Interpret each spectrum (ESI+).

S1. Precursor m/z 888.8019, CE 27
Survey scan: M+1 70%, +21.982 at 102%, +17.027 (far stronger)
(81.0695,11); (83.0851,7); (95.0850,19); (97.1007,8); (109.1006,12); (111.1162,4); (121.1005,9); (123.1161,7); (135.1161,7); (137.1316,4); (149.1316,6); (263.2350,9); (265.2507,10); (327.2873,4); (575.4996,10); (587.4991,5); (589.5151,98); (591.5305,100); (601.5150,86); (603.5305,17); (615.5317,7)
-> Level 3: TG 53:3 | C56H102O6 | [M+NH4]+. Only the total of carbons and double bonds is known. Elutes at 15.4 min.
Peaks:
  81.0695 = C6H9+
  83.0851 = C6H11+
  95.0850 = C7H11+
  97.1007 = C7H13+
  109.1006 = C8H13+
  111.1162 = C8H15+
  121.1005 = C9H13+
  123.1161 = C9H15+
  135.1161 = C10H15+
  137.1316 = C10H17+
  149.1316 = C11H17+
  263.2350 = C18H31O+
  265.2507 = C18H33O+
  327.2873 = C20H39O3+
  575.4996 = C37H67O4+
  587.4991 = C38H67O4+
  589.5151 = C38H69O4+
  591.5305 = C38H71O4+
  601.5150 = C39H69O4+
  603.5305 = C39H71O4+
  615.5317 = C40H71O4+

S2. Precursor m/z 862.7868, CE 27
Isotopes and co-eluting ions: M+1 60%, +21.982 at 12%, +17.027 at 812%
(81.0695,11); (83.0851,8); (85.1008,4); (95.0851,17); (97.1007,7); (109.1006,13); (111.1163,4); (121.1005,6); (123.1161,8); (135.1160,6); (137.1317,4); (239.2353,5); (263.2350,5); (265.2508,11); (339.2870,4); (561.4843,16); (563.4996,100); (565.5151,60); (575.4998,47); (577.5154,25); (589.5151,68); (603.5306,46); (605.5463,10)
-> Lipid: TG 51:2 (C54H100O6, [M+NH4]+). Only the total of carbons and double bonds is known. Elutes at 15.3 min.
Peaks:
  81.0695 = C6H9+
  83.0851 = C6H11+
  85.1008 = C6H13+
  95.0851 = C7H11+
  97.1007 = C7H13+
  109.1006 = C8H13+
  111.1163 = C8H15+
  121.1005 = C9H13+
  123.1161 = C9H15+
  135.1160 = C10H15+
  137.1317 = C10H17+
  239.2353 = C16H31O+
  263.2350 = C18H31O+
  265.2508 = C18H33O+
  339.2870 = C21H39O3+
  561.4843 = C36H65O4+
  563.4996 = C36H67O4+
  565.5151 = C36H69O4+
  575.4998 = C37H67O4+
  577.5154 = C37H69O4+
  589.5151 = C38H69O4+
  603.5306 = C39H71O4+
  605.5463 = C39H73O4+

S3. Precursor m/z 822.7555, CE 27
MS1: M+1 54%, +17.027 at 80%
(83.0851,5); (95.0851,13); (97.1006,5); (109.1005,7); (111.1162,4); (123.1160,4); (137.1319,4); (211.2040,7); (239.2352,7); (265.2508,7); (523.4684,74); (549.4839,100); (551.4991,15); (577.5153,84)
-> Lipid: TG 48:1 (C51H96O6, [M+NH4]+). Elutes at 15.3 min.
Peaks:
  83.0851 = C6H11+
  95.0851 = C7H11+
  97.1006 = C7H13+
  109.1005 = C8H13+
  111.1162 = C8H15+
  123.1160 = C9H15+
  137.1319 = C10H17+
  211.2040 = C14H27O+
  239.2352 = C16H31O+
  265.2508 = C18H33O+
  523.4684 = C33H63O4+
  549.4839 = C35H65O4+
  551.4991 = C35H67O4+
  577.5153 = C37H69O4+

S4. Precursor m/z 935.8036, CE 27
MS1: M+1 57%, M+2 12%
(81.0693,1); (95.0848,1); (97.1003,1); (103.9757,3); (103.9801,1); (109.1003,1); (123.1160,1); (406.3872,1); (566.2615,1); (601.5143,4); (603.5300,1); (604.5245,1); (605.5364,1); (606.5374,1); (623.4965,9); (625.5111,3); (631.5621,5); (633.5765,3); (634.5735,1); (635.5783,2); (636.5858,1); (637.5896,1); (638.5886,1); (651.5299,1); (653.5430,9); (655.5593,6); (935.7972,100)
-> Tentative composition C59H108NaO6+. Elutes at 15.4 min.
Peaks:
  81.0693 = C6H9+
  95.0848 = C7H11+
  97.1003 = C7H13+
  109.1003 = C8H13+
  123.1160 = C9H15+
  623.4965 = C39H68NaO4+
  651.5299 = C41H72NaO4+
  935.7972 = precursor

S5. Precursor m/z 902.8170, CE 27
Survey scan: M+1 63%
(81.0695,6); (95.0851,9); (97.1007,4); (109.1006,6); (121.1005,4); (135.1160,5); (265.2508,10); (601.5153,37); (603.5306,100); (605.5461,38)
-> [M+NH4]+ of TG 54:3, C57H104O6 (rule-based lipid annotation). Sum composition; the individual chains are not resolved. Elutes at 15.3 min.
Peaks:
  81.0695 = C6H9+
  95.0851 = C7H11+
  97.1007 = C7H13+
  109.1006 = C8H13+
  121.1005 = C9H13+
  135.1160 = C10H15+
  265.2508 = C18H33O+
  601.5153 = C39H69O4+
  603.5306 = C39H71O4+
  605.5461 = C39H73O4+

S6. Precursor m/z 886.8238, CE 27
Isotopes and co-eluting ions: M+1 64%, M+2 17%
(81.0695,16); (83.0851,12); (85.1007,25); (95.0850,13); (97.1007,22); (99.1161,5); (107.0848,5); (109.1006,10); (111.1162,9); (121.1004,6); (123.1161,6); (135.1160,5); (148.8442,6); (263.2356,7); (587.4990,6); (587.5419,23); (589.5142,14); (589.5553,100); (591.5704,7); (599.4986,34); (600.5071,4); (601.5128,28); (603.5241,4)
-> Ion formula C57H108NO5+; adduct and structure open. Likely class: Glycerolipids. Elutes at 15.4 min.
Peaks:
  81.0695 = C6H9+
  83.0851 = C6H11+
  85.1007 = C6H13+
  95.0850 = C7H11+
  97.1007 = C7H13+
  99.1161 = C7H15+
  107.0848 = C8H11+
  109.1006 = C8H13+
  111.1162 = C8H15+
  121.1004 = C9H13+
  123.1161 = C9H15+
  135.1160 = C10H15+
  263.2356 = C18H31O+
  587.4990 = C38H67O4+
  589.5142 = C38H69O4+
  589.5553 = C39H73O3+
  591.5704 = C39H75O3+
  601.5128 = C39H69O4+

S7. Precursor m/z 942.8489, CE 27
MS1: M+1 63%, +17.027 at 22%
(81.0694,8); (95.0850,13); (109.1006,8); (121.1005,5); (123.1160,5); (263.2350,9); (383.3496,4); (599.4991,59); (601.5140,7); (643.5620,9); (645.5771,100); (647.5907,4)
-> triacylglycerol; TG 57:4; C60H108O6; [M+NH4]+. Elutes at 15.4 min.
Peaks:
  81.0694 = C6H9+
  95.0850 = C7H11+
  109.1006 = C8H13+
  121.1005 = C9H13+
  123.1160 = C9H15+
  263.2350 = C18H31O+
  383.3496 = C24H47O3+
  599.4991 = C39H67O4+
  601.5140 = C39H69O4+
  643.5620 = C42H75O4+
  645.5771 = C42H77O4+
  647.5907 = C42H79O4+

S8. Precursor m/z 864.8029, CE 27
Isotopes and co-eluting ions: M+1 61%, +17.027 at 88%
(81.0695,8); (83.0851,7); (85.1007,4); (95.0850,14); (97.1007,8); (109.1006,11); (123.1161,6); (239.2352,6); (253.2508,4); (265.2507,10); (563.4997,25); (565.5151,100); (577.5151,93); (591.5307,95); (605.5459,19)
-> [M+NH4]+ of TG 51:1, C54H102O6 (rule-based lipid annotation). Elutes at 15.4 min.
Peaks:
  81.0695 = C6H9+
  83.0851 = C6H11+
  85.1007 = C6H13+
  95.0850 = C7H11+
  97.1007 = C7H13+
  109.1006 = C8H13+
  123.1161 = C9H15+
  239.2352 = C16H31O+
  253.2508 = C17H33O+
  265.2507 = C18H33O+
  563.4997 = C36H67O4+
  565.5151 = C36H69O4+
  577.5151 = C37H69O4+
  591.5307 = C38H71O4+
  605.5459 = C39H73O4+

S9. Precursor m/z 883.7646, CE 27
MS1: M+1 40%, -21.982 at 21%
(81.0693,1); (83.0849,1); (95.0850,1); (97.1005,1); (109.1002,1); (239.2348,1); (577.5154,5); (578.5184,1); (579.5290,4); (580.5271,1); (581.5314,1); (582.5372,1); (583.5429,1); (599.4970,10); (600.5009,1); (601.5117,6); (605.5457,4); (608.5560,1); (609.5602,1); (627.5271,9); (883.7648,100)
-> Ion C55H104NaO6+, likely [M+Na]+ of C55H104O6; structure open. Likely class: Glycerolipids. Elutes at 15.3 min.
Peaks:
  81.0693 = C6H9+
  83.0849 = C6H11+
  95.0850 = C7H11+
  97.1005 = C7H13+
  109.1002 = C8H13+
  239.2348 = C16H31O+
  599.4970 = C37H68NaO4+
  627.5271 = C39H72NaO4+
  883.7648 = precursor

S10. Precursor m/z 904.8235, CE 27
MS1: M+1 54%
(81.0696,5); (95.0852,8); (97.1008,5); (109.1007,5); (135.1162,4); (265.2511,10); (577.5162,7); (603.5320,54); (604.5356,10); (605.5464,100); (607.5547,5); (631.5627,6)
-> Ion C57H110NO6+, likely [M+NH4]+ of C57H106O6; structure open. Likely class: Glycerolipids. Elutes at 15.3 min.
Peaks:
  81.0696 = C6H9+
  95.0852 = C7H11+
  97.1008 = C7H13+
  109.1007 = C8H13+
  135.1162 = C10H15+
  265.2511 = C18H33O+
  577.5162 = C37H69O4+
  603.5320 = C39H71O4+
  605.5464 = C39H73O4+
  631.5627 = C41H75O4+

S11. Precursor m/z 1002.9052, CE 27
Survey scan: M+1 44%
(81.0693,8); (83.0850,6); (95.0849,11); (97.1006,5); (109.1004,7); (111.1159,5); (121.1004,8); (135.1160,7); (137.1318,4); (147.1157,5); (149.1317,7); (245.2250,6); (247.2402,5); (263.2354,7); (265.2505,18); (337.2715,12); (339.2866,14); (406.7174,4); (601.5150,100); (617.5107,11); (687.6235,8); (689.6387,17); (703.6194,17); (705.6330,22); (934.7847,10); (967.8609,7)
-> Level 4: C63H120NO7+. Elutes at 15.4 min.
Peaks:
  81.0693 = C6H9+
  83.0850 = C6H11+
  95.0849 = C7H11+
  97.1006 = C7H13+
  109.1004 = C8H13+
  111.1159 = C8H15+
  121.1004 = C9H13+
  135.1160 = C10H15+
  137.1318 = C10H17+
  147.1157 = C11H15+
  149.1317 = C11H17+
  245.2250 = C18H29+
  247.2402 = C18H31+
  263.2354 = C18H31O+
  265.2505 = C18H33O+
  337.2715 = C21H37O3+
  339.2866 = C21H39O3+
  601.5150 = C39H69O4+
  617.5107 = C39H69O5+
  687.6235 = C45H83O4+
  689.6387 = C45H85O4+
  703.6194 = C45H83O5+
  705.6330 = C45H85O5+
  967.8609 = C63H115O6+ (H2O + NH3 lost)

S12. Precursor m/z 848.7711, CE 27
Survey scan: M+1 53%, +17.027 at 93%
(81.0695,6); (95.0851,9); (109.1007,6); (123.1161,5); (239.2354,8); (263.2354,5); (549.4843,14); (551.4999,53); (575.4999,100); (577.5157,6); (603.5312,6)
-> triacylglycerol; TG 50:2; C53H98O6; [M+NH4]+. Elutes at 15.4 min.
Peaks:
  81.0695 = C6H9+
  95.0851 = C7H11+
  109.1007 = C8H13+
  123.1161 = C9H15+
  239.2354 = C16H31O+
  263.2354 = C18H31O+
  549.4843 = C35H65O4+
  551.4999 = C35H67O4+
  575.4999 = C37H67O4+
  577.5157 = C37H69O4+
  603.5312 = C39H71O4+

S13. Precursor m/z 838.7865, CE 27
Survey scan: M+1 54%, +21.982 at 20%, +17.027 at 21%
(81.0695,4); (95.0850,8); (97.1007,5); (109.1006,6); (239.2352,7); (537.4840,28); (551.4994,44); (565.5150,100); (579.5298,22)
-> [M+NH4]+ of TG 49:0, C52H100O6 (rule-based lipid annotation). Sum composition; the individual chains are not resolved. Elutes at 15.4 min.
Peaks:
  81.0695 = C6H9+
  95.0850 = C7H11+
  97.1007 = C7H13+
  109.1006 = C8H13+
  239.2352 = C16H31O+
  537.4840 = C34H65O4+
  551.4994 = C35H67O4+
  565.5150 = C36H69O4+
  579.5298 = C37H71O4+

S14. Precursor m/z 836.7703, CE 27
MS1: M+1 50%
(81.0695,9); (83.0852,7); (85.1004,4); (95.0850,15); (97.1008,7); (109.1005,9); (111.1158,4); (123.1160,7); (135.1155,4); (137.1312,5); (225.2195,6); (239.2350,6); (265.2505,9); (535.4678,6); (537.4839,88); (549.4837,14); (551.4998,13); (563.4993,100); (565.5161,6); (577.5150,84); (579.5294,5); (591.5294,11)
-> Lipid: TG 49:1 (C52H98O6, [M+NH4]+). Elutes at 15.4 min.
Peaks:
  81.0695 = C6H9+
  83.0852 = C6H11+
  85.1004 = C6H13+
  95.0850 = C7H11+
  97.1008 = C7H13+
  109.1005 = C8H13+
  111.1158 = C8H15+
  123.1160 = C9H15+
  135.1155 = C10H15+
  137.1312 = C10H17+
  225.2195 = C15H29O+
  239.2350 = C16H31O+
  265.2505 = C18H33O+
  535.4678 = C34H63O4+
  537.4839 = C34H65O4+
  549.4837 = C35H65O4+
  551.4998 = C35H67O4+
  563.4993 = C36H67O4+
  565.5161 = C36H69O4+
  577.5150 = C37H69O4+
  579.5294 = C37H71O4+
  591.5294 = C38H71O4+

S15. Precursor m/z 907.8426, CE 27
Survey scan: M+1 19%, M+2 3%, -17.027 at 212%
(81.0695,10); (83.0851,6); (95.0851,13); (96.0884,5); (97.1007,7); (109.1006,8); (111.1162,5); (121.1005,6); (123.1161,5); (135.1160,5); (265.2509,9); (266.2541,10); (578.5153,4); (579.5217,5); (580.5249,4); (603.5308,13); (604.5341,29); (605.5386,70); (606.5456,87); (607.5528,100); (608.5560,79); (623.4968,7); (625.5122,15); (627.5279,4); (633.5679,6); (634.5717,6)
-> Ion formula C56H111N2O6+; adduct and structure open. This ion alone may not settle the call. Elutes at 15.4 min.
Peaks:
  81.0695 = C6H9+
  83.0851 = C6H11+
  95.0851 = C7H11+
  97.1007 = C7H13+
  109.1006 = C8H13+
  111.1162 = C8H15+
  121.1005 = C9H13+
  123.1161 = C9H15+
  135.1160 = C10H15+
  265.2509 = C18H33O+
  578.5153 = C36H68NO4+
  580.5249 = C36H70NO4+
  603.5308 = C34H71N2O6+
  605.5386 = C34H73N2O6+
  606.5456 = C38H72NO4+
  608.5560 = C38H74NO4+
  625.5122 = C36H69N2O6+
  627.5279 = C36H71N2O6+
  634.5717 = C40H76NO4+

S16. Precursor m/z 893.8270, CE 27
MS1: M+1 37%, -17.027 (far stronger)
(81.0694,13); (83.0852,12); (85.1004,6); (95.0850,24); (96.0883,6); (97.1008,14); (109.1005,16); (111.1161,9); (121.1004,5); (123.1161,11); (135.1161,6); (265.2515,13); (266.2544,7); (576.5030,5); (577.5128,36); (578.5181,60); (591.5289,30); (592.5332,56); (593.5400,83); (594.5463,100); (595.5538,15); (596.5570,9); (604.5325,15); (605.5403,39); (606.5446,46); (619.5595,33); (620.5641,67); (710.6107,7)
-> C55H109N2O6+ fits the precursor and fragments; [M+NH4]+ of C55H105NO6. Structure not assigned. Elutes at 15.4 min.
Peaks:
  81.0694 = C6H9+
  83.0852 = C6H11+
  85.1004 = C6H13+
  95.0850 = C7H11+
  97.1008 = C7H13+
  109.1005 = C8H13+
  111.1161 = C8H15+
  121.1004 = C9H13+
  123.1161 = C9H15+
  135.1161 = C10H15+
  265.2515 = C18H33O+
  594.5463 = C37H72NO4+
  596.5570 = C37H74NO4+
  605.5403 = C34H73N2O6+
  606.5446 = C38H72NO4+

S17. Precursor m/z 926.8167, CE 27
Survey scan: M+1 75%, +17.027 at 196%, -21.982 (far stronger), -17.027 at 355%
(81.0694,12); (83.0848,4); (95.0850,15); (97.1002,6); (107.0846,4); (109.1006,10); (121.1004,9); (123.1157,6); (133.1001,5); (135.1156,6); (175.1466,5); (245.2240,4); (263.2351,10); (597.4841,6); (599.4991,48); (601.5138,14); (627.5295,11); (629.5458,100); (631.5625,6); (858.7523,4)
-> Ion C59H108NO6+, likely [M+NH4]+ of C59H104O6; structure open. Likely class: Glycerolipids. Elutes at 15.4 min.
Peaks:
  81.0694 = C6H9+
  83.0848 = C6H11+
  95.0850 = C7H11+
  97.1002 = C7H13+
  107.0846 = C8H11+
  109.1006 = C8H13+
  121.1004 = C9H13+
  123.1157 = C9H15+
  133.1001 = C10H13+
  135.1156 = C10H15+
  175.1466 = C13H19+
  245.2240 = C18H29+
  263.2351 = C18H31O+
  597.4841 = C39H65O4+
  599.4991 = C39H67O4+
  601.5138 = C39H69O4+
  627.5295 = C41H71O4+
  629.5458 = C41H73O4+
  631.5625 = C41H75O4+
  858.7523 = C54H100NO6+ (C5H8 lost)

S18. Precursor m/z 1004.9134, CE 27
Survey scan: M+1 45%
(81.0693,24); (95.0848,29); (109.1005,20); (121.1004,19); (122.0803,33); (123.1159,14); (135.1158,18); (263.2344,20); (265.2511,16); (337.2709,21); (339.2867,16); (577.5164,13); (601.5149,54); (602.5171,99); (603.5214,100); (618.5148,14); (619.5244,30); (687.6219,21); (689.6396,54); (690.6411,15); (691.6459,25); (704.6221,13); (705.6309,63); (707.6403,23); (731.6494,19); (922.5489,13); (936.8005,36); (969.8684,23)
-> Ion formula C63H122NO7+; adduct and structure open. Likely class: Glycerolipids. Elutes at 15.3 min.
Peaks:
  81.0693 = C6H9+
  95.0848 = C7H11+
  109.1005 = C8H13+
  121.1004 = C9H13+
  123.1159 = C9H15+
  135.1158 = C10H15+
  263.2344 = C18H31O+
  265.2511 = C18H33O+
  337.2709 = C21H37O3+
  339.2867 = C21H39O3+
  577.5164 = C37H69O4+
  603.5214 = C38H69NO4+•
  618.5148 = C39H70O5+•
  619.5244 = C39H71O5+
  687.6219 = C45H83O4+
  689.6396 = C45H85O4+
  704.6221 = C45H84O5+•
  705.6309 = C45H85O5+
  731.6494 = C47H87O5+

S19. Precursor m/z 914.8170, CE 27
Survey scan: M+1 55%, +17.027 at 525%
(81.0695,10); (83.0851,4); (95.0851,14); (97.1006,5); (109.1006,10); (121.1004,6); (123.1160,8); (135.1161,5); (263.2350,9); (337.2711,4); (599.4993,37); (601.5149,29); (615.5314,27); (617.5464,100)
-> triacylglycerol; TG 55:4; C58H104O6; [M+NH4]+. Sum composition; the individual chains are not resolved. Elutes at 15.3 min.
Peaks:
  81.0695 = C6H9+
  83.0851 = C6H11+
  95.0851 = C7H11+
  97.1006 = C7H13+
  109.1006 = C8H13+
  121.1004 = C9H13+
  123.1160 = C9H15+
  135.1161 = C10H15+
  263.2350 = C18H31O+
  337.2711 = C21H37O3+
  599.4993 = C39H67O4+
  601.5149 = C39H69O4+
  615.5314 = C40H71O4+
  617.5464 = C40H73O4+

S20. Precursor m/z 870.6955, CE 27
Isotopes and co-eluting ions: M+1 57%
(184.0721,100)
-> Ion C50H97NO8P+, likely [M+H]+ of C50H96NO8P; structure open. Likely class: Glycerophospholipids. Elutes at 15.4 min.
Peaks:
  184.0721 = C5H15NO4P+

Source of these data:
Species: Helicoverpa armigera
MS platform: Thermo Fusion Tribrid Orbitrap
Medium: artificial diet
Method: positive mode
Treatment: artificial diet (control)
Material: whole larvae
Time: mid response (12-24 h)
Run details: sample source: Mid
Dataset: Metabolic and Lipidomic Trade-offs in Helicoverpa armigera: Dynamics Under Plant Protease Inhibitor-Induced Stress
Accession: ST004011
